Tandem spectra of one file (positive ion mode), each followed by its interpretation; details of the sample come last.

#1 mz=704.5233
81.0702 Th / 22.0 (C6H9+)
83.0858 Th / 7.5 (C6H11+)
85.1014 Th / 6.1 (C6H13+)
93.0701 Th / 5.0 (C7H9+)
95.0857 Th / 24.4 (C7H11+)
97.1013 Th / 4.3 (C7H13+)
109.1013 Th / 11.8 (C8H13+)
123.1170 Th / 6.7 (C9H15+)
169.0263 Th / 8.0 (C4H10O5P+)
575.5039 Th / 100.0 (C37H67O4+)
-> Composition C38H75NO8P+; not identified further. Observed at 314 s.

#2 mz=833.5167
79.0545 Th / 14.5 (C6H7+)
81.0702 Th / 21.0 (C6H9+)
85.1014 Th / 10.9 (C6H13+)
91.0544 Th / 6.6 (C7H7+)
93.0701 Th / 21.1 (C7H9+)
95.0856 Th / 28.1 (C7H11+)
109.1012 Th / 10.6 (C8H13+)
121.1014 Th / 9.6 (C9H13+)
135.1169 Th / 8.0 (C10H15+)
573.4886 Th / 100.0 (C37H65O4+)
-> C43H78O13P+; most likely C43H77O13P as [M+H]+. No structure assigned. Observed at 312 s.

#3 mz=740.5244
79.0544 Th / 13.4 (C6H7+)
81.0702 Th / 20.3 (C6H9+)
93.0697 Th / 18.8 (C7H9+)
95.0858 Th / 30.9 (C7H11+)
109.1013 Th / 14.9 (C8H13+)
121.1014 Th / 15.3 (C9H13+)
184.0741 Th / 22.3 (C5H15NO4P+)
551.5051 Th / 23.6 (C35H67O4+)
597.4846 Th / 23.1 (C32H70O7P+)
599.5048 Th / 100.0 (C39H67O4+)
-> Level 4: C41H75NO8P+. Observed at 312 s.

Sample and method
Organism or sample type: Cucumis melo
Instrument: Q Exactive
Preparation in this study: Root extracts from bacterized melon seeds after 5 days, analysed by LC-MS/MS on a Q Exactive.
Sample metadata: material: seed root; setting: root position: extremo; treatment: uninoculated control; time: 5 days
Data set: Bacterized roots 3
